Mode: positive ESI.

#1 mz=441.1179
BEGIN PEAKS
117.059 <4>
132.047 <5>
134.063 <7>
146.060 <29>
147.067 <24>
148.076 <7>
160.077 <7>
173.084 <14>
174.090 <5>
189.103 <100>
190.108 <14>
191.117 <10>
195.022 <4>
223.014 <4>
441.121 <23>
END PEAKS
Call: Level 2: C23H21ClN2O5 | [M+H]+ | Cc1cc(=O)oc2cc(OCC(=O)N3CC4CC(C3)c3cccc(=O)n3C4)c(Cl)cc12. Belongs to Alkaloids and derivatives / Lupin alkaloids. Observed at 4.0 min.
Peak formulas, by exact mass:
- 146.060 C9H8NO+
- 148.076 C9H10NO+
- 160.077 C10H10NO+
- 173.084 C8H14ClN2+
- 191.117 C11H15N2O+ (*N1CC2CC(C1)c1cccc(=O)n1C2)
- 441.121 precursor

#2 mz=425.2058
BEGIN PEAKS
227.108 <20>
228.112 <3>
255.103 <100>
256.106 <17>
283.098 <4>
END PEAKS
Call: Composition C24H29N2O5+; not identified further. Likely class: Coumarins and derivatives. Confidence 1.00. Observed at 4.9 min.
Peak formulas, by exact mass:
- 227.108 C15H15O2+
- 255.103 C16H15O3+

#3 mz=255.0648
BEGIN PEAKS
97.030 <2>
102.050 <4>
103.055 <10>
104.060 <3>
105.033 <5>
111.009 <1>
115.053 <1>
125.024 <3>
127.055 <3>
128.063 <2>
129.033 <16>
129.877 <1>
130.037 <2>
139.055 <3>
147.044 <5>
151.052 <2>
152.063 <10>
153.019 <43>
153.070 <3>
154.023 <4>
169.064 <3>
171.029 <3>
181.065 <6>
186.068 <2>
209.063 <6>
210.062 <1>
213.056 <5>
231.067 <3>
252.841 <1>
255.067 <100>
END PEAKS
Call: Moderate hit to Chrysin, O=c1cc(-c2ccccc2)oc2cc(O)cc(O)c12; C15H10O4 as [M+H]+. The formula is firmer than the structure. (Phenylpropanoids and polyketides / Flavonoids). Observed at 5.0 min.
Peak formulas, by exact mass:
- 97.030 C5H5O2+
- 103.055 C8H7+
- 105.033 C7H5O+
- 111.009 C5H3O3+
- 115.053 C9H7+
- 125.024 C6H5O3+
- 129.033 C9H5O+
- 139.055 C11H7+
- 147.044 C9H7O2+
- 153.019 C7H5O4+
- 153.070 C12H9+
- 169.064 C12H9O+ (loss of C3H2O3)
- 181.065 C13H9O+ (loss of C2H2O3)
- 209.063 C14H9O2+ (loss of CH2O2)
- 213.056 C13H9O3+ (loss of C2H2O)
- 255.067 precursor

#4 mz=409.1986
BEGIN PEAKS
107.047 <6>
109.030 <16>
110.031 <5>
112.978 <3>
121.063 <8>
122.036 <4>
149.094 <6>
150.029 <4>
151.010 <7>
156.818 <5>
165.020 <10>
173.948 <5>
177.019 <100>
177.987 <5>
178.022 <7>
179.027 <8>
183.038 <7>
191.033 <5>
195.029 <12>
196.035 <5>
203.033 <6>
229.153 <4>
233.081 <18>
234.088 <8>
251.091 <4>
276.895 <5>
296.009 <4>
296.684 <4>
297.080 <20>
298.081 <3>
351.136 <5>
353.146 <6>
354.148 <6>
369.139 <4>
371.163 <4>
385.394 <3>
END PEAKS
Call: Level 3: C25H28O5 | [M+H]+ | 6,8-Diprenylnaringenin or isomer | CC(C)=CCc1c(O)c(CC=C(C)C)c2c(c1O)C(=O)CC(c1ccc(O)cc1)O2. (Flavonoids). Observed at 6.3 min.
Peak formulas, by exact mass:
- 109.030 C6H5O2+
- 121.063 C8H9O+
- 165.020 C8H5O4+
- 177.019 C9H5O4+
- 191.033 C10H7O4+
- 195.029 C9H7O5+
- 203.033 C11H7O4+
- 233.081 C13H13O4+
- 251.091 C13H15O5+
- 297.080 C17H13O5+

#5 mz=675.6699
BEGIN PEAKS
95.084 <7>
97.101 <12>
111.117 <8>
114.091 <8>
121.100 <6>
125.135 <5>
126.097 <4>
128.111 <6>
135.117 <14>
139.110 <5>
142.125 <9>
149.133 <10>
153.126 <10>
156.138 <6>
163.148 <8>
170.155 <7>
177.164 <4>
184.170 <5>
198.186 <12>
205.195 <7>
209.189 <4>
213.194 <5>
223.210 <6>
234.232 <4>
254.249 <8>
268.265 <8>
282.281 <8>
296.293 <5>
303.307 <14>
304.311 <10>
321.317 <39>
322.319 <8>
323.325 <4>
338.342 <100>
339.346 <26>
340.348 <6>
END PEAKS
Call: Composition C44H87N2O2+; not identified further. Likely class: Fatty Acyls. Confidence 0.99. Observed at 8.3 min.
Peak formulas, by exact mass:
- 95.084 C7H11+
- 97.101 C7H13+
- 111.117 C8H15+
- 114.091 C6H12NO+
- 121.100 C9H13+
- 135.117 C10H15+
- 149.133 C11H17+
- 153.126 C10H17O+
- 156.138 C9H18NO+
- 163.148 C12H19+
- 170.155 C10H20NO+
- 177.164 C13H21+
- 184.170 C11H22NO+
- 198.186 C12H24NO+
- 205.195 C15H25+
- 209.189 C14H25O+
- 254.249 C16H32NO+
- 268.265 C17H34NO+
- 282.281 C18H36NO+
- 296.293 C19H38NO+
- 303.307 C22H39+
- 321.317 C22H41O+
- 338.342 C22H44NO+

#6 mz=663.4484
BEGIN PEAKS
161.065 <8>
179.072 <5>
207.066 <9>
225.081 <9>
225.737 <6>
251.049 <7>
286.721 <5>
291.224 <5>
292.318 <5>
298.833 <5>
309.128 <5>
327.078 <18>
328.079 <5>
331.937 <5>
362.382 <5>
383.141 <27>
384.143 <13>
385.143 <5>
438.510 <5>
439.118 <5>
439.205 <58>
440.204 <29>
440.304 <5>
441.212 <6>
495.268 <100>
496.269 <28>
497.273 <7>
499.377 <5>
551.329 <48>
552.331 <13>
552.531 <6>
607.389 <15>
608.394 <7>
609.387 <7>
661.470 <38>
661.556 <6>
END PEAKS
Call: [M+H]+ of C42H63O4P. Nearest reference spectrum Tris(2,4-di-tert-butylphenyl)phosphate, CC(C)(C)c1ccc(OP(=O)(Oc2ccc(C(C)(C)C)cc2C(C)(C)C)Oc2ccc(C(C)(C)C)cc2C(C)(C)C)c(C(C)(C)C)c1; the fit is partial, so an isomer is as likely. (Organic acids and derivatives > Organic phosphoric acids and derivatives). Observed at 8.4 min.
Peak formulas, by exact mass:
- 383.141 C22H24O4P+
- 439.205 C26H32O4P+
- 495.268 C30H40O4P+
- 551.329 C34H48O4P+
- 607.389 C38H56O4P+ (loss of C4H8)

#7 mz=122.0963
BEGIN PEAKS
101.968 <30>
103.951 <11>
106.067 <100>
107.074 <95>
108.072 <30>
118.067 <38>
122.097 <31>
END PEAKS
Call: C8H12N+; most likely C8H11N as [M+H]+. No structure assigned. Confidence 0.95. Observed at 8.8 min.
Possible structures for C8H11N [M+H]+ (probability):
- N,N-Dimethylaniline, CN(C)c1ccccc1 0.19
- 2,6-Xylidine, Cc1cccc(C)c1N 0.09
- 2,4-Dimethylaniline, Cc1ccc(N)c(C)c1 0.05
- not listed 0.67
Peak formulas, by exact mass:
- 106.067 C7H8N+ (loss of CH4)
- 122.097 precursor

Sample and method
Instrument: maXis
Sample: run type: standard; material: natural product library compound MLS000876964; method: Bruker maXis qTOF, positive ESI, C18 reversed phase LC-MS/MS
Dataset: NIH Natural Products Library
Repository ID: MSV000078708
